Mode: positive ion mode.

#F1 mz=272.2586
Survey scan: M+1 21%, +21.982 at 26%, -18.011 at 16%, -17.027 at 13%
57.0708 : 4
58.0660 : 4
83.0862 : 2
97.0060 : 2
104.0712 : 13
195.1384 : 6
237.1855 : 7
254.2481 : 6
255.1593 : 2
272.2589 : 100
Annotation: Ion formula C16H34NO2+; adduct and structure open. Observed at 1.2 min. CE 27.5.
Ranked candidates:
2-(Dodecyldimethylammonio)acetate, CCCCCCCCCCCC[N+](C)(C)CC(=O)[O-] as [M+H]+, p=24%
Dodecyl methacrylate, C=C(C)C(=O)OCCCCCCCCCCCC as [M+NH4]+, p=5%
something else, p=71%
Assigned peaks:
57.0708 = C4H9+
58.0660 = C3H8N+
83.0862 = C6H11+
104.0712 = C4H10NO2+
254.2481 = C16H32NO+ (loss of H2O)
272.2589 = C16H34NO2+ precursor

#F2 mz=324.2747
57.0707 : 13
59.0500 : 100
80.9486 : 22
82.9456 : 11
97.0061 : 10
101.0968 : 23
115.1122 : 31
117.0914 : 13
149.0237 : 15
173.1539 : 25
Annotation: C16H38NO5+; most likely C16H34O5 as [M+NH4]+. No structure assigned. Class: Organooxygen compounds. Observed at 1.3 min. CE 27.5.
Ranked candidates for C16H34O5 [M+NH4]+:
3-[3-[3-(3-butoxypropoxy)propoxy]propoxy]propan-1-ol, CCCCOCCCOCCCOCCCOCCCO, p=34%
CCCCOCC(C)OCC(C)OCC(C)OCC(C)O, p=21%
2-[2-[2-(2-butoxypropoxy)propoxy]propoxy]propan-1-ol, CCCCOC(C)COC(C)COC(C)COC(C)CO, p=4%
something else, p=41%
Assigned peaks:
57.0707 = C4H9+
59.0500 = C3H7O+
101.0968 = C6H13O+
115.1122 = C7H15O+
117.0914 = C6H13O2+
173.1539 = C10H21O2+

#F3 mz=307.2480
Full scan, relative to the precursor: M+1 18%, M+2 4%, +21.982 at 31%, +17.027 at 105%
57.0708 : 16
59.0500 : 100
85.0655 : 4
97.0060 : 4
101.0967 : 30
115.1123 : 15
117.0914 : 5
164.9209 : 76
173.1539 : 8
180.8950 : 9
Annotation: C16H35O5+; most likely C16H34O5 as [M+H]+. No structure assigned. Class: Organooxygen compounds. Observed at 1.3 min. CE 27.5.
Ranked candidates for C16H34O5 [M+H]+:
CCCCOCC(C)OCC(C)OCC(C)OCC(C)O, p=16%
3-[3-[3-(3-butoxypropoxy)propoxy]propoxy]propan-1-ol, CCCCOCCCOCCCOCCCOCCCO, p=15%
2-[2-[2-(2-butoxypropoxy)propoxy]propoxy]propan-1-ol, CCCCOC(C)COC(C)COC(C)COC(C)CO, p=4%
something else, p=65%
Assigned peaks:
57.0708 = C4H9+
59.0500 = C3H7O+
85.0655 = C5H9O+
101.0967 = C6H13O+
115.1123 = C7H15O+
117.0914 = C6H13O2+
173.1539 = C10H21O2+

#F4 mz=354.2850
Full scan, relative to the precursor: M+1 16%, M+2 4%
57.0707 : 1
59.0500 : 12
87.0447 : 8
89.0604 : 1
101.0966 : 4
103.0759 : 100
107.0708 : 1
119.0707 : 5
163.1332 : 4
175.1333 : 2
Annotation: C17H40NO6+; most likely C17H36O6 as [M+NH4]+. No structure assigned. Class: Organooxygen compounds. Observed at 1.3 min. CE 27.5.
Ranked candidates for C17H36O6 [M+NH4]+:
CCCCOCCOCCOCOCCOCCOCCCC, p=33%
something else, p=67%
Assigned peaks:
59.0500 = C3H7O+
87.0447 = C4H7O2+
103.0759 = C5H11O2+
119.0707 = C5H11O3+

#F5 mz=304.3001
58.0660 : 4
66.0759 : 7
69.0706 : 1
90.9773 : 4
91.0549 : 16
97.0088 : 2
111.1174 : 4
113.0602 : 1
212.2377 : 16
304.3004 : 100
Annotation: [M]+ of C21H38N: Benzododecinium, CCCCCCCCCCCC[N+](C)(C)Cc1ccccc1, or an isomer much like it. Observed at 1.4 min. CE 27.5.
Ranked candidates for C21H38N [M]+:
Benzododecinium, CCCCCCCCCCCC[N+](C)(C)Cc1ccccc1, p=91%
something else, p=9%
Assigned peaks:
58.0660 = C3H8N+
69.0706 = C5H9+
91.0549 = C7H7+
111.1174 = C8H15+
212.2377 = C14H30N+ (loss of C7H8)
304.3004 = C21H38N+ precursor

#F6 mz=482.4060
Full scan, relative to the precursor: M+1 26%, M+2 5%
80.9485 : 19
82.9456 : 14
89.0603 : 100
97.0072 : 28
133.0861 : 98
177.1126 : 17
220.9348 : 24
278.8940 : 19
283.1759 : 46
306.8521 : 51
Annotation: C25H56NO7+; most likely C25H52O7 as [M+NH4]+. No structure assigned. Observed at 1.5 min. CE 27.5.
Ranked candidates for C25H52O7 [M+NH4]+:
CCCCCCCCCCCCCOCCOCCOCCOCCOCCOCCO, p=29%
CC(C)CCCCCCCCCCOCCOCCOCCOCCOCCOCCO, p=4%
CCCCCCCCCCCC(C)OCCOCCOCCOCCOCCOCCO (in silico), p=4%
something else, p=63%
Assigned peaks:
283.1759 = C12H27O7+

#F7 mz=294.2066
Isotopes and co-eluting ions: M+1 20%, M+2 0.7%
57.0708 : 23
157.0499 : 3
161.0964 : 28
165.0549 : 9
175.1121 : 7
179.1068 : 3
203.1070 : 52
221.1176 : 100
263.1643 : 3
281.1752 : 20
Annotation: Ion formula C17H28NO3+; adduct and structure open. Class: Benzene and substituted derivatives. Observed at 1.5 min. CE 27.5.
Assigned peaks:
57.0708 = C4H9+
161.0964 = C11H13O+
165.0549 = C9H9O3+
175.1121 = C12H15O+
221.1176 = C13H17O3+ (loss of C4H11N)

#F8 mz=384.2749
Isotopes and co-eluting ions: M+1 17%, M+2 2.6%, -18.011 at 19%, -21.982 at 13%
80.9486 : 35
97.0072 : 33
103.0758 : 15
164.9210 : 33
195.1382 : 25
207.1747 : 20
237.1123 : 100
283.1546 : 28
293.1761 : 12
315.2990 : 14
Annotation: No confident match or formula. Observed at 1.5 min. CE 27.5.

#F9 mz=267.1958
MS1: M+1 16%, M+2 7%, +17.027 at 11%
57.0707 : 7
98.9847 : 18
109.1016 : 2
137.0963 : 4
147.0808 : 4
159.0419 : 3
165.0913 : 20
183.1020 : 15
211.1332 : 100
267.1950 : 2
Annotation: Ion formula C16H27O3+; adduct and structure open. Observed at 1.6 min. CE 27.5.
Assigned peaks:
57.0707 = C4H9+
165.0913 = C10H13O2+
183.1020 = C10H15O3+ (loss of C6H12)
211.1332 = C12H19O3+ (loss of C4H8)
267.1950 = C16H27O3+ precursor

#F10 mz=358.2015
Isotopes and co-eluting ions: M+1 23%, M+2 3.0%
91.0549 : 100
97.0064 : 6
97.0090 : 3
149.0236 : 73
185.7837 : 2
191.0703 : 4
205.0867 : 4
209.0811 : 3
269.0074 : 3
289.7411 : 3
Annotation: Ion formula C21H28NO4+; adduct and structure open. Observed at 1.7 min. CE 27.5.
Assigned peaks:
91.0549 = C7H7+
149.0236 = C8H5O3+
205.0867 = C12H13O3+

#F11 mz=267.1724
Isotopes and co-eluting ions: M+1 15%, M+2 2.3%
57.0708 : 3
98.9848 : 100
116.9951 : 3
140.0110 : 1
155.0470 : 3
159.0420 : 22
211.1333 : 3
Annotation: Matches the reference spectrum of Tributyl phosphate. Formula C12H27O4P, ion [M+H]+, structure CCCCOP(=O)(OCCCC)OCCCC. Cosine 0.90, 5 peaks. Observed at 1.8 min. CE 27.5.
Assigned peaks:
57.0708 = C4H9+
98.9848 = H4O4P+
155.0470 = C4H12O4P+

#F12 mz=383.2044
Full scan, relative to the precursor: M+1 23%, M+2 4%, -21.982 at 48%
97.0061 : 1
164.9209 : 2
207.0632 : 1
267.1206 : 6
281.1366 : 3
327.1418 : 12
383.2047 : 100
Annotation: [M+Na]+ of C18H32O7: Tributyl citrate, CCCCOC(=O)CC(O)(CC(=O)OCCCC)C(=O)OCCCC, or an isomer much like it. Observed at 1.9 min. CE 27.5.
Ranked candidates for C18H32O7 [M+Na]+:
Tributyl citrate, CCCCOC(=O)CC(O)(CC(=O)OCCCC)C(=O)OCCCC, p=43%
tris(2-methylpropyl) 2-hydroxypropane-1,2,3-tricarboxylate, CC(C)COC(=O)CC(O)(CC(=O)OCC(C)C)C(=O)OCC(C)C, p=6%
something else, p=51%
Assigned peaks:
207.0632 = C9H12NaO4+
267.1206 = C12H20NaO5+
281.1366 = C13H22NaO5+
327.1418 = C14H24NaO7+ (loss of C4H8)
383.2047 = C18H32NaO7+ precursor

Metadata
Organism: Homo sapiens
MS platform: Thermo Q Exactive Orbitrap
Study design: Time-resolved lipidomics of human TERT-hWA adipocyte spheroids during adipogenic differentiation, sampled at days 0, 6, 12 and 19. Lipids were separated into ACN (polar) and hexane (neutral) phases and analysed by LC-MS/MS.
Extract: ACN phase
Treatment: adipogenic differentiation cocktail
Strain: TERT-hWA
Time: day 0
Material: Adipocyte spheroids
Method: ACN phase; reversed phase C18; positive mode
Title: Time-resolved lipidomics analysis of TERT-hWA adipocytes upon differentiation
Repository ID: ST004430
